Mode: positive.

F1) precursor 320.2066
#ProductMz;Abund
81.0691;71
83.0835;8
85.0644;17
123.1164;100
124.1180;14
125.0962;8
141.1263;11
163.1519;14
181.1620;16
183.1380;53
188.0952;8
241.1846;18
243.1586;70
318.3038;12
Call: Likely formula C15H26O6 ([M+NH4]+, ion C15H30NO6+). (p = 0.94). Elutes at 5.0 min.
Annotated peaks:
- 81.0691 C6H9+
- 85.0644 C5H9O+
- 123.1164 C9H15+
- 125.0962 C8H13O+
- 141.1263 C9H17O+
- 183.1380 C11H19O2+
- 243.1586 C13H23O4+

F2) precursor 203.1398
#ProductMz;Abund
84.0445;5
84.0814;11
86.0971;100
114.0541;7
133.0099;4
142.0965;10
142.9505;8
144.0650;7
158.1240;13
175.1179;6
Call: Likely formula C9H18N2O3 ([M+H]+, ion C9H19N2O3+). (p = 0.91). Elutes at 0.6 min.
Annotated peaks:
- 84.0445 C4H6NO+
- 84.0814 C5H10N+
- 86.0971 C5H12N+
- 114.0541 C5H8NO2+
- 144.0650 C6H10NO3+

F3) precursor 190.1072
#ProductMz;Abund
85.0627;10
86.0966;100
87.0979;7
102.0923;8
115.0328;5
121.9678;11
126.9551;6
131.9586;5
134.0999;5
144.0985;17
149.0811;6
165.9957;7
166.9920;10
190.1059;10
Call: Ion formula C8H16NO4+; adduct and structure open. (p = 0.99). Elutes at 0.8 min.
Annotated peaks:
- 86.0966 C5H12N+
- 149.0811 C6H13O4+
- 190.1059 C8H16NO4+ precursor

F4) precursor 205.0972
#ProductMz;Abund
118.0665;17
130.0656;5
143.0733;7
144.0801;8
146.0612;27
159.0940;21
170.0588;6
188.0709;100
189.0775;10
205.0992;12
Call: Tryptophan, C11H12N2O2, [M+H]+, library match (level 2). SMILES c1ccc2[nH]cc(CC(N)C(=O)O)c2c1 Ambiguous: O=C(O)CNCc1c[nH]c2ccccc12 fits too. Elutes at 1.9 min.
Annotated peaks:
- 130.0656 C9H8N+
- 144.0801 C10H10N+
- 170.0588 C11H8NO+
- 188.0709 C11H10NO2+
- 205.0992 C11H13N2O2+ precursor

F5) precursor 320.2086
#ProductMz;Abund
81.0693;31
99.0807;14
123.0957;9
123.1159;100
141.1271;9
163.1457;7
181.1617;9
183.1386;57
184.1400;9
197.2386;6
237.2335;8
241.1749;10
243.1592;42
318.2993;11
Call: Likely formula C15H26O6 ([M+NH4]+, ion C15H30NO6+). (p = 0.93). Elutes at 5.0 min.
Annotated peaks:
- 81.0693 C6H9+
- 99.0807 C6H11O+
- 123.1159 C9H15+
- 141.1271 C9H17O+
- 183.1386 C11H19O2+
- 243.1592 C13H23O4+

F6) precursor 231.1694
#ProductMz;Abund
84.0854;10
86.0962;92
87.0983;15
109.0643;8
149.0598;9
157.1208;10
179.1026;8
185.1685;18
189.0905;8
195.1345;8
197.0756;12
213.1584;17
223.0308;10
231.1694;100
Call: Likely formula C11H22N2O3 ([M+H]+, ion C11H23N2O3+). (p = 0.91). Elutes at 2.8 min.
Candidates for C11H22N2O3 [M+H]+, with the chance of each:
- Valylleucine, CC(C)CC(NC(=O)C(N)C(C)C)C(=O)O: 0.12
- Leucylvaline, CC(C)CC(N)C(=O)NC(C(=O)O)C(C)C: 0.06
- 2-(butan-2-ylcarbamoylamino)-4-methylpentanoic acid, CCC(C)NC(=O)NC(CC(C)C)C(=O)O: 0.03
- other: 0.79
Annotated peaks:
- 86.0962 C5H12N+
- 109.0643 C7H9O+
- 213.1584 C11H21N2O2+
- 231.1694 C11H23N2O3+ precursor

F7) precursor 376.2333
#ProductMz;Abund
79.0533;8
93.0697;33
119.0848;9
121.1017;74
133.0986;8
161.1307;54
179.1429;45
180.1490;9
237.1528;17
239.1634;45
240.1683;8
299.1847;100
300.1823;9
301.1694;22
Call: Likely formula C18H30O7 ([M+NH4]+, ion C18H34NO7+). (p = 0.97). Elutes at 4.8 min.
Annotated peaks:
- 79.0533 C6H7+
- 93.0697 C7H9+
- 119.0848 C9H11+
- 121.1017 C9H13+
- 179.1429 C12H19O+
- 239.1634 C14H23O3+
- 299.1847 C16H27O5+

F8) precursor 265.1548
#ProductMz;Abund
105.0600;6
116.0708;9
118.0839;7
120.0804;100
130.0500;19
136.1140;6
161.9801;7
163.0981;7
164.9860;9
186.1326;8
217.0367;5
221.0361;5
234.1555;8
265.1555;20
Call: Likely formula C14H20N2O3 ([M+H]+, ion C14H21N2O3+). (p = 0.95). Elutes at 2.4 min.
Annotated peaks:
- 116.0708 C5H10NO2+
- 120.0804 C8H10N+
- 130.0500 C5H8NO3+
- 265.1555 C14H21N2O3+ precursor

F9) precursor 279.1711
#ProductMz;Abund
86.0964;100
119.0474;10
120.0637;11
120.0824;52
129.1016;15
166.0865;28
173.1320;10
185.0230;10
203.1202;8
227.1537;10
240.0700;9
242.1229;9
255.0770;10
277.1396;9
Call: Likely formula C15H22N2O3 ([M+H]+, ion C15H23N2O3+). Likely class: Carboxylic acids and derivatives. (p = 0.95). Elutes at 2.8 min.
Candidates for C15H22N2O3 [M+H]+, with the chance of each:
- H-Leu-Phe-OH, CC(C)CC(N)C(=O)NC(Cc1ccccc1)C(=O)O: 0.13
- other: 0.87
Annotated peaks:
- 86.0964 C5H12N+
- 129.1016 C6H13N2O+
- 166.0865 C9H12NO2+
- 173.1320 C13H17+

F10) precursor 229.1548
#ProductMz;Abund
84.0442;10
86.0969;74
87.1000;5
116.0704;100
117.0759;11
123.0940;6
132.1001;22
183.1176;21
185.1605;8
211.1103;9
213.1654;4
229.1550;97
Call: Likely formula C11H20N2O3 ([M+H]+, ion C11H21N2O3+). Likely class: Carboxylic acids and derivatives. (p = 0.96). Elutes at 2.1 min.
Candidates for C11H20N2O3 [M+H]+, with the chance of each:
- H-Ile-Pro-OH, CCC(C)C(N)C(=O)N1CCCC1C(=O)O: 0.14
- Leucylproline, CC(C)CC(N)C(=O)N1CCCC1C(=O)O: 0.11
- other: 0.75
Annotated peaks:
- 84.0442 C4H6NO+
- 86.0969 C5H12N+
- 116.0704 C5H10NO2+
- 229.1550 C11H21N2O3+ precursor

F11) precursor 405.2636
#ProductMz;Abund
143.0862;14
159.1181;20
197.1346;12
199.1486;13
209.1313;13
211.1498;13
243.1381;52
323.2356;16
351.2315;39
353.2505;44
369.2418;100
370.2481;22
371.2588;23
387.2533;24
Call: Ion formula C24H37O5+; adduct and structure open. (p = 1.00). Elutes at 4.5 min.
Candidates, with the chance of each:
- 7beta-hydroxy-3,12-dioxo-5beta-cholan-24-oate, CC(CCC(=O)O)C1CCC2C3C(O)CC4CC(=O)CCC4(C)C3CC(=O)C12C as [M+H]+: 0.12
- CC(CCC(=O)O)C1CCC2C3C(O)CC4CC(O)CCC4(C)C3C(O)C(=O)C12C as [M+H-H2O]+: 0.03
- other: 0.85
Annotated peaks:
- 143.0862 C11H11+
- 199.1486 C15H19+
- 209.1313 C16H17+
- 243.1381 C16H19O2+
- 323.2356 C23H31O+
- 351.2315 C24H31O2+
- 369.2418 C24H33O3+
- 387.2533 C24H35O4+

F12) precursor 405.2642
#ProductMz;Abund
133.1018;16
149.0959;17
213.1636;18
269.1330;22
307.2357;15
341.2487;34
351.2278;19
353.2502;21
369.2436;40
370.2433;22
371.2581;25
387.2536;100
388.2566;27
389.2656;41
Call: Ion formula C24H37O5+; adduct and structure open. (p = 1.00). Elutes at 4.1 min.
Annotated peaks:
- 149.0959 C10H13O+
- 213.1636 C16H21+
- 341.2487 C23H33O2+
- 369.2436 C24H33O3+
- 387.2536 C24H35O4+

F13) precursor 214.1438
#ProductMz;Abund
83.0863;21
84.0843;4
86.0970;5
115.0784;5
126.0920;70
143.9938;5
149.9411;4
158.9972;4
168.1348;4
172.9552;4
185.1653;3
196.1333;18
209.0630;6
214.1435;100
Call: Ion formula C11H20NO3+; adduct and structure open. (p = 1.00). Elutes at 2.9 min.
Annotated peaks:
- 83.0863 C6H11+
- 86.0970 C5H12N+
- 126.0920 C7H12NO+
- 196.1333 C11H18NO2+
- 214.1435 C11H20NO3+ precursor

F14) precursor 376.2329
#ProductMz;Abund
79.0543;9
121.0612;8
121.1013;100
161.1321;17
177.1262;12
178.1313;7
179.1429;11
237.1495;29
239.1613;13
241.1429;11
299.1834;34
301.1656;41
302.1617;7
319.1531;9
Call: Likely formula C18H30O7 ([M+NH4]+, ion C18H34NO7+). (p = 0.92). Elutes at 4.7 min.
Annotated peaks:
- 79.0543 C6H7+
- 121.1013 C9H13+
- 161.1321 C12H17+
- 177.1262 C12H17O+
- 179.1429 C12H19O+
- 241.1429 C13H21O4+
- 299.1834 C16H27O5+
- 301.1656 C15H25O6+

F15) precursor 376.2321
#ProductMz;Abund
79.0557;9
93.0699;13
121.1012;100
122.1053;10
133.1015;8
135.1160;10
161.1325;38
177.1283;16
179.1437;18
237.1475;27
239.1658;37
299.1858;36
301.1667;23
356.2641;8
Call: Ion formula C18H34NO7+; adduct and structure open. (p = 0.99). Elutes at 4.7 min.
Annotated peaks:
- 93.0699 C7H9+
- 121.1012 C9H13+
- 135.1160 C10H15+
- 161.1325 C12H17+
- 179.1437 C12H19O+
- 239.1658 C17H21N+•
- 299.1858 C16H27O5+

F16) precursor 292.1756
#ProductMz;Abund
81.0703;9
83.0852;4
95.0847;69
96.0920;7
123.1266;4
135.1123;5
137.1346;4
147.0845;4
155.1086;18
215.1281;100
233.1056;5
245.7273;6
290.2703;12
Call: Likely formula C13H22O6 ([M+NH4]+, ion C13H26NO6+). Another ion of the same compound would help confirm this. (p = 0.91). Elutes at 4.4 min.
Annotated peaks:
- 81.0703 C6H9+
- 83.0852 C6H11+
- 95.0847 C7H11+
- 215.1281 C11H19O4+

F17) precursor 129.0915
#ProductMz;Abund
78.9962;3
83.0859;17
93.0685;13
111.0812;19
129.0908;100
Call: Likely formula C7H12O2 ([M+H]+, ion C7H13O2+). (p = 0.96). Elutes at 3.6 min.
Candidates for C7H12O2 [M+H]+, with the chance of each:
- Cyclohexanecarboxylic acid, O=C(O)C1CCCCC1: 0.16
- Heptan-2,5-dione, CCC(=O)CCC(C)=O: 0.03
- other: 0.81
Annotated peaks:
- 83.0859 C6H11+
- 111.0812 C7H11O+
- 129.0908 C7H13O2+ precursor

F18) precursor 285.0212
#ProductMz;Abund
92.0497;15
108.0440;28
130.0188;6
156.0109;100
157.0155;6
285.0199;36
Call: C10H9ClN4O2S, seen as [M+H]+; assigned to Sulfachloropyridazine, Nc1ccc(S(=O)(=O)Nc2ccc(Cl)nn2)cc1. (p = 0.90). Elutes at 3.0 min.
Candidates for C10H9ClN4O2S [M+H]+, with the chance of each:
- Sulfachloropyridazine, Nc1ccc(S(=O)(=O)Nc2ccc(Cl)nn2)cc1: 0.90
- Sulfaclozine, Nc1ccc(S(=O)(=O)Nc2cncc(Cl)n2)cc1: 0.04
- other: 0.06
Annotated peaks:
- 92.0497 C6H6N+ (*c1ccc(N)cc1)
- 108.0440 C6H6NO+
- 156.0109 C6H6NO2S+ (*S(=O)(=O)c1ccc(N)cc1)
- 285.0199 C10H10ClN4O2S+ precursor

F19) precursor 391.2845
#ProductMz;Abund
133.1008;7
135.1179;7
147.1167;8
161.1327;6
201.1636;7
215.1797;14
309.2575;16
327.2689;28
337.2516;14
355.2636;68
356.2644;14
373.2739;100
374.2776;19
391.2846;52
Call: Ion formula C24H39O4+; adduct and structure open. (p = 1.00). Elutes at 5.0 min.
Annotated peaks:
- 147.1167 C11H15+
- 161.1327 C12H17+
- 201.1636 C15H21+
- 215.1797 C16H23+
- 309.2575 C23H33+
- 327.2689 C23H35O+
- 337.2516 C24H33O+
- 355.2636 C24H35O2+
- 373.2739 C24H37O3+
- 391.2846 C24H39O4+ precursor

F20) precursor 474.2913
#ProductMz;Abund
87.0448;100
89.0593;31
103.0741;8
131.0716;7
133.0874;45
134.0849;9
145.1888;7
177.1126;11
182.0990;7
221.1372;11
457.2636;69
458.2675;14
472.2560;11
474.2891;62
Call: Ion formula C20H44NO11+; adduct and structure open. (p = 0.99). Elutes at 3.1 min.
Annotated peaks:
- 87.0448 C4H7O2+
- 89.0593 C4H9O2+
- 221.1372 C10H21O5+
- 457.2636 C20H41O11+
- 474.2891 C20H44NO11+ precursor

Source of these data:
Species: Homo sapiens
Mass spectrometer: maXis impact HD
Extract: 90% ethanol-water
Material: stool (fecal swab)
Method: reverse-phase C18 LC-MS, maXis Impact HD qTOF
Project: American Gut Phase 1 - Metabolomics
Tags: human, stool, fecal, metabolome
MassIVE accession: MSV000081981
